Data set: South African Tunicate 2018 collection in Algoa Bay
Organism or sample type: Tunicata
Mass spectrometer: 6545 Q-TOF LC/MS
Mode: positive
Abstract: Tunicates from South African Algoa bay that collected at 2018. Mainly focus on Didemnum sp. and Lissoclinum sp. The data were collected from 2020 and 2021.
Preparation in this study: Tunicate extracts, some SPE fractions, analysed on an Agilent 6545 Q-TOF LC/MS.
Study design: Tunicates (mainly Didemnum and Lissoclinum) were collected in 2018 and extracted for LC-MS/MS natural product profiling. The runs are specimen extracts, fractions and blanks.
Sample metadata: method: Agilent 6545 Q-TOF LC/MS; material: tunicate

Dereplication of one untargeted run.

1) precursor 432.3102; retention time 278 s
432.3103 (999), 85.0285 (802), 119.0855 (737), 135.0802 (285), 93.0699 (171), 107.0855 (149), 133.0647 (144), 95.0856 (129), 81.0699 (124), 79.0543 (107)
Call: The ion is C26H42NO4+. Confidence 0.99.
Annotated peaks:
- m/z 79.0543 C6H7+
- m/z 81.0699 C6H9+
- m/z 85.0285 C4H5O2+
- m/z 93.0699 C7H9+
- m/z 95.0856 C7H11+
- m/z 107.0855 C8H11+
- m/z 119.0855 C9H11+
- m/z 133.0647 C9H9O+
- m/z 135.0802 C9H11O+
- m/z 432.3103 C26H42NO4+ precursor

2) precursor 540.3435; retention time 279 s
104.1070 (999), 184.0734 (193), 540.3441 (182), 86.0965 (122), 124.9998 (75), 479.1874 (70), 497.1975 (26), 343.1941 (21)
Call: The ion is C29H51NO6P+. Class: Glycerophospholipids. Confidence 0.96.
Annotated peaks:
- m/z 86.0965 C5H12N+
- m/z 104.1070 C5H14NO+
- m/z 124.9998 C2H6O4P+
- m/z 540.3441 C29H51NO6P+ precursor

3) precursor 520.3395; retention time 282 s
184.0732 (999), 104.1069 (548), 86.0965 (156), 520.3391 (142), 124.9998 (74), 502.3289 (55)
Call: Level 3: LPC 18:2 | C26H50NO7P | [M+H]+.
Annotated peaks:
- m/z 86.0965 C5H12N+
- m/z 104.1069 C5H14NO+
- m/z 124.9998 C2H6O4P+
- m/z 502.3289 C26H49NO6P+ loss of H2O
- m/z 520.3391 C26H51NO7P+ precursor

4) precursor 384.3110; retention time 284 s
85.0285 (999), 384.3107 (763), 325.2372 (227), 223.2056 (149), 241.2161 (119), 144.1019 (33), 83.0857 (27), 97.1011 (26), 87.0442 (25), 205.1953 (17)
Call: Fragments are those of a acylcarnitine. Mass fits CAR 15:1, C22H41NO4, as [M+H]+.
Annotated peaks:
- m/z 85.0285 C4H5O2+
- m/z 223.2056 C15H27O+
- m/z 241.2161 C15H29O2+
- m/z 325.2372 C19H33O4+ loss of C3H9N
- m/z 384.3107 C22H42NO4+ precursor

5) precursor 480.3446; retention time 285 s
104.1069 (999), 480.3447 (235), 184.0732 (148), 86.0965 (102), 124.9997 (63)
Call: The ion is C24H51NO6P+. Class: Glycerophospholipids. Confidence 1.00.
Annotated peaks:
- m/z 86.0965 C5H12N+
- m/z 104.1069 C5H14NO+
- m/z 124.9997 C2H6O4P+
- m/z 480.3447 C24H51NO6P+ precursor
